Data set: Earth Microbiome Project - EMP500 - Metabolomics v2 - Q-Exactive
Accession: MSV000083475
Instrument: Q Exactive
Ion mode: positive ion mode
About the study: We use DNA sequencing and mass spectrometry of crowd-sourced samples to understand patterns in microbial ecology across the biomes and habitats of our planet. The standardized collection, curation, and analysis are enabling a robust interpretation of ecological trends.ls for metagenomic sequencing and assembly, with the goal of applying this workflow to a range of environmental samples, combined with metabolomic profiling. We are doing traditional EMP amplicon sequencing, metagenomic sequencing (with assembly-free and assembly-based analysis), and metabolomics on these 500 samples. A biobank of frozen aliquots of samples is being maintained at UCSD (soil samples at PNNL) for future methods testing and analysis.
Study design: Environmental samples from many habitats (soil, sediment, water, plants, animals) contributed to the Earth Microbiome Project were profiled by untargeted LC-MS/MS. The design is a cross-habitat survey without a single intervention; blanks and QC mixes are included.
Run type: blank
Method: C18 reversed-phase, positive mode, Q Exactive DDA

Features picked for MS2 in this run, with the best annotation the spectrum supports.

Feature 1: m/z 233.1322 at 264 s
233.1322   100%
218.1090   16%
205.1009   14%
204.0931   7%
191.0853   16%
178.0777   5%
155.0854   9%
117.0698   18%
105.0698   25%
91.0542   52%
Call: Composition C18H17+; not identified further.
Peaks:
m/z 91.0542 C7H7+
m/z 105.0698 C8H9+
m/z 117.0698 C9H9+
m/z 155.0854 C12H11+
m/z 191.0853 C15H11+
m/z 204.0931 C16H12+•
m/z 205.1009 C16H13+
m/z 218.1090 C17H14+•
m/z 233.1322 C18H17+ precursor

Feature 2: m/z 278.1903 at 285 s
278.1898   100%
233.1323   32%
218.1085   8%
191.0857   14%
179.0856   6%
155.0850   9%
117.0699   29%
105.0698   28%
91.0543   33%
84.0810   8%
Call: C20H23N, seen as [M+H]+. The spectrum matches Amitriptyline, CN(C)CCC=C1c2ccccc2CCc2ccccc21 (MSI level 2). Stereochemistry is not determined. Belongs to Dibenzocycloheptenes.
Peaks:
m/z 84.0810 C5H10N+
m/z 91.0543 C7H7+ benzyl/tropylium
m/z 105.0698 C8H9+
m/z 117.0699 C9H9+
m/z 155.0850 C12H11+
m/z 179.0856 C14H11+
m/z 191.0857 C15H11+
m/z 218.1085 C17H14+•
m/z 233.1323 C18H17+
m/z 278.1898 C20H24N+ precursor

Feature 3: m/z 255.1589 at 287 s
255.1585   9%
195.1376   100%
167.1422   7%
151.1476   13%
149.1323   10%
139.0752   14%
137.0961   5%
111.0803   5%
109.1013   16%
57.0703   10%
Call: Likely formula C14H22O4 ([M+H]+, ion C14H23O4+).
Peaks:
m/z 57.0703 C4H9+
m/z 109.1013 C8H13+
m/z 111.0803 C7H11O+
m/z 137.0961 C9H13O+
m/z 139.0752 C8H11O2+
m/z 149.1323 C11H17+
m/z 151.1476 C11H19+
m/z 167.1422 C11H19O+
m/z 195.1376 C12H19O2+
m/z 255.1585 C14H23O4+ precursor

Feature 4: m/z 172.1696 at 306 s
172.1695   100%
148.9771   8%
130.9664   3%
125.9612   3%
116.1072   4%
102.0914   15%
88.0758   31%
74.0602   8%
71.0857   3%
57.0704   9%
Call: Likely formula C10H21NO ([M+H]+, ion C10H22NO+). Likely class: Fatty Acyls.
Peaks:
m/z 57.0704 C4H9+
m/z 71.0857 C5H11+
m/z 74.0602 C3H8NO+
m/z 88.0758 C4H10NO+
m/z 102.0914 C5H12NO+
m/z 116.1072 C6H14NO+
m/z 172.1695 C10H22NO+ precursor
Candidates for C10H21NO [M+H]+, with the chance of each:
Decanamide, CCCCCCCCCC(N)=O: 0.49
other: 0.51

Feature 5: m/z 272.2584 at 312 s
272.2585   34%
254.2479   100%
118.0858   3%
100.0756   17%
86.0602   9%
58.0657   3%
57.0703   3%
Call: Likely formula C16H33NO2 ([M+H]+, ion C16H34NO2+).
Peaks:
m/z 86.0602 C4H8NO+
m/z 100.0756 C5H10NO+
m/z 254.2479 C16H32NO+
m/z 272.2585 C16H34NO2+ precursor
Candidates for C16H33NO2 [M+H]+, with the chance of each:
CCCCCCCCCCCCN1CCOC(O)C1 (in silico): 0.11
other: 0.89

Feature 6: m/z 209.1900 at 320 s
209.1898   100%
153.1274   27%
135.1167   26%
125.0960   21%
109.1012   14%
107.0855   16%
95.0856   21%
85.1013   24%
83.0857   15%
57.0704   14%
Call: Composition C14H25O+; not identified further.
Peaks:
m/z 57.0704 C4H9+
m/z 83.0857 C6H11+
m/z 85.1013 C6H13+
m/z 95.0856 C7H11+
m/z 107.0855 C8H11+
m/z 109.1012 C8H13+
m/z 125.0960 C8H13O+
m/z 135.1167 C10H15+
m/z 153.1274 C10H17O+
m/z 209.1898 C14H25O+ precursor
Candidates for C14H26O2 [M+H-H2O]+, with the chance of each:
2,4,7,9-Tetramethyl-5-decyne-4,7-diol, CC(C)CC(C)(O)C#CC(C)(O)CC(C)C: 0.30
other: 0.70

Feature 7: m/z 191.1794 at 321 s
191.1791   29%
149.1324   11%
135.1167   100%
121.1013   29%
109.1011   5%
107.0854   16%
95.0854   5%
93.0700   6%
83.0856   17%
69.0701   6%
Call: Composition C14H23+; not identified further.
Peaks:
m/z 69.0701 C5H9+
m/z 83.0856 C6H11+
m/z 93.0700 C7H9+
m/z 95.0854 C7H11+
m/z 107.0854 C8H11+
m/z 109.1011 C8H13+
m/z 121.1013 C9H13+
m/z 135.1167 C10H15+
m/z 149.1324 C11H17+
m/z 191.1791 C14H23+ precursor

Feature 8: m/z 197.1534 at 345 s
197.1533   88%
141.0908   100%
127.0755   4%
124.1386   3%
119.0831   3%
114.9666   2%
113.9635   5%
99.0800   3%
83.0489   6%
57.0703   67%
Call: Likely formula C12H20O2 ([M+H]+, ion C12H21O2+).
Peaks:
m/z 57.0703 C4H9+
m/z 83.0489 C5H7O+
m/z 141.0908 C8H13O2+
m/z 197.1533 C12H21O2+ precursor
Candidates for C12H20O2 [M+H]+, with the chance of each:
2-tert-butyl-5,5-dimethylcyclohexane-1,3-dione, CC1(C)CC(=O)C(C(C)(C)C)C(=O)C1: 0.44
5,5-dimethyl-3-(2-methylpropoxy)cyclohex-2-en-1-one, CC(C)COC1=CC(=O)CC(C)(C)C1: 0.06
other: 0.50

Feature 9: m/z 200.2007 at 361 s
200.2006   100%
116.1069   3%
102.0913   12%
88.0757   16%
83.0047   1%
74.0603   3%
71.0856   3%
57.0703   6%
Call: Likely formula C12H25NO ([M+H]+, ion C12H26NO+). Likely class: Fatty Acyls.
Peaks:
m/z 57.0703 C4H9+
m/z 71.0856 C5H11+
m/z 74.0603 C3H8NO+
m/z 88.0757 C4H10NO+
m/z 102.0913 C5H12NO+
m/z 116.1069 C6H14NO+
m/z 200.2006 C12H26NO+ precursor
Candidates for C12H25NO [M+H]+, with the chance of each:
Dodecanamide, CCCCCCCCCCCC(N)=O: 0.38
N,N-Dimethyldecanamide, CCCCCCCCCC(=O)N(C)C: 0.06
other: 0.56

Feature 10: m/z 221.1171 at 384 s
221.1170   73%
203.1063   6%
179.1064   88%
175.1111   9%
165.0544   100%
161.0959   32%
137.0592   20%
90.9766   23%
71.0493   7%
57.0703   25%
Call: Composition C13H17O3+; not identified further.
Peaks:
m/z 57.0703 C4H9+
m/z 71.0493 C4H7O+
m/z 137.0592 C8H9O2+
m/z 161.0959 C11H13O+
m/z 165.0544 C9H9O3+
m/z 175.1111 C12H15O+
m/z 179.1064 C11H15O2+
m/z 203.1063 C13H15O2+
m/z 221.1170 C13H17O3+ precursor

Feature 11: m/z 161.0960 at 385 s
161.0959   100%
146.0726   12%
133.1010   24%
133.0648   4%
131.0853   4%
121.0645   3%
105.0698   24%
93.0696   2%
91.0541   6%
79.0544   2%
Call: Composition C11H13O+; not identified further.
Peaks:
m/z 79.0544 C6H7+
m/z 91.0541 C7H7+
m/z 93.0696 C7H9+
m/z 105.0698 C8H9+
m/z 121.0645 C8H9O+
m/z 131.0853 C10H11+
m/z 133.0648 C9H9O+
m/z 133.1010 C10H13+
m/z 146.0726 C10H10O+•
m/z 161.0959 C11H13O+ precursor

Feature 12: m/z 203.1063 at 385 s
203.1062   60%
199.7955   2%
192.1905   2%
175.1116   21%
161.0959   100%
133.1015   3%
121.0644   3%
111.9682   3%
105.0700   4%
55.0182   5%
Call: Composition C13H15O2+; not identified further.
Peaks:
m/z 55.0182 C3H3O+
m/z 161.0959 C11H13O+
m/z 175.1116 C12H15O+
m/z 203.1062 C13H15O2+ precursor

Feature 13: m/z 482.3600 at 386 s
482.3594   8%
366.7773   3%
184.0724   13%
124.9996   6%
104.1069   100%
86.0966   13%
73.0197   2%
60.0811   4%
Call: C24H52NO6P, seen as [M+H]+: LPC O-16:0. Branching and the place of the chain on the backbone are not determined. (ether lysophosphatidylcholine).
Peaks:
m/z 60.0811 C3H10N+
m/z 86.0966 C5H12N+
m/z 104.1069 C5H14NO+
m/z 124.9996 C2H6O4P+
m/z 184.0724 C5H15NO4P+
m/z 482.3594 C24H53NO6P+ precursor

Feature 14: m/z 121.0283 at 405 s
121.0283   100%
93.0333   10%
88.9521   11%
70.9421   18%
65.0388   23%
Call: Composition C7H5O2+; not identified further.
Peaks:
m/z 65.0388 C5H5+
m/z 93.0333 C6H5O+
m/z 121.0283 C7H5O2+ precursor

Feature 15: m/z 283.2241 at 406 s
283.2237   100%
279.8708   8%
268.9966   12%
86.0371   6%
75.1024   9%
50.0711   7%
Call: Not annotated.

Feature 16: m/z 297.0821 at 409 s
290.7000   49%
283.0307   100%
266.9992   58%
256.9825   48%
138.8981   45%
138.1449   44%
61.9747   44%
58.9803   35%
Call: No annotation.

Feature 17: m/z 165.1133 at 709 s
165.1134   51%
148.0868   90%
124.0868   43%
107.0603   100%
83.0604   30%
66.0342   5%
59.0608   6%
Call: Composition C8H13N4+; not identified further.
Peaks:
m/z 59.0608 C2H7N2+
m/z 66.0342 C4H4N+
m/z 83.0604 C4H7N2+
m/z 107.0603 C6H7N2+
m/z 124.0868 C6H10N3+
m/z 148.0868 C8H10N3+
m/z 165.1134 C8H13N4+ precursor

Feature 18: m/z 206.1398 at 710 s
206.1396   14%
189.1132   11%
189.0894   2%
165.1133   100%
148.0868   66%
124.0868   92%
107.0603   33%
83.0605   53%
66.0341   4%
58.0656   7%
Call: Composition C10H16N5+; not identified further.
Peaks:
m/z 58.0656 C3H8N+
m/z 83.0605 C4H7N2+
m/z 107.0603 C6H7N2+
m/z 124.0868 C6H10N3+
m/z 148.0868 C8H10N3+
m/z 165.1133 C8H13N4+
m/z 189.1132 C10H13N4+
m/z 206.1396 C10H16N5+ precursor
